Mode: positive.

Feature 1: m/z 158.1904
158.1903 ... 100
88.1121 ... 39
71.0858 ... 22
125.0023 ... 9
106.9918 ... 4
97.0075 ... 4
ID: Ion formula C10H24N+; adduct and structure open. Class: Organonitrogen compounds. Confidence 0.97. Observed at 183 s.
Peak formulas, by exact mass: 71.0858 C5H11+ (loss of C5H13N); 88.1121 C5H14N+ (loss of C5H10); 158.1903 precursor

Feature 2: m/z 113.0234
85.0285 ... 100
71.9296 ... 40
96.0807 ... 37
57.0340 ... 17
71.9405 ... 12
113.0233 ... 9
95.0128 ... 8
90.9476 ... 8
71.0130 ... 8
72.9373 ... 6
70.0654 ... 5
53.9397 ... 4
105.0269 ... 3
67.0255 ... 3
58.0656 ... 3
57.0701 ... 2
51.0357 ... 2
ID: Ion formula C5H5O3+; adduct and structure open. Confidence 0.99. Observed at 189 s.
Peak formulas, by exact mass: 57.0340 C3H5O+ (loss of C2O2); 71.0130 C3H3O2+ (loss of C2H2O); 85.0285 C4H5O2+ (loss of CO); 95.0128 C5H3O2+ (loss of H2O); 113.0233 precursor

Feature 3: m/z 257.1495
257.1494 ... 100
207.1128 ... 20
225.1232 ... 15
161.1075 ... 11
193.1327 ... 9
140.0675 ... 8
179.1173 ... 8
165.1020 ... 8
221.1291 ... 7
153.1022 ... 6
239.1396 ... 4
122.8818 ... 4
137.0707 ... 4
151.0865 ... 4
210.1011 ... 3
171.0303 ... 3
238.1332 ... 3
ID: C12H21N2O4+; most likely C12H20N2O4 as [M+H]+. No structure assigned. Confidence 0.96. Observed at 137 s.
Peak formulas, by exact mass: 137.0707 C7H9N2O+ (loss of C5H12O3); 151.0865 C8H11N2O+ (loss of C4H10O3); 153.1022 C8H13N2O+ (loss of C4H8O3); 161.1075 C10H13N2+ (loss of C2H8O4); 165.1020 C9H13N2O+ (loss of C3H8O3); 179.1173 C10H15N2O+ (loss of C2H6O3); 193.1327 C11H17N2O+ (loss of CH2O2 + H2O); 207.1128 C11H15N2O2+ (loss of CH6O2); 221.1291 C12H17N2O2+ (loss of 2 H2O); 225.1232 C11H17N2O3+ (loss of CH4O); 239.1396 C12H19N2O3+ (loss of H2O); 257.1494 precursor

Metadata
Source given for the study: environmental samples
Instrument: Q Exactive
Preparation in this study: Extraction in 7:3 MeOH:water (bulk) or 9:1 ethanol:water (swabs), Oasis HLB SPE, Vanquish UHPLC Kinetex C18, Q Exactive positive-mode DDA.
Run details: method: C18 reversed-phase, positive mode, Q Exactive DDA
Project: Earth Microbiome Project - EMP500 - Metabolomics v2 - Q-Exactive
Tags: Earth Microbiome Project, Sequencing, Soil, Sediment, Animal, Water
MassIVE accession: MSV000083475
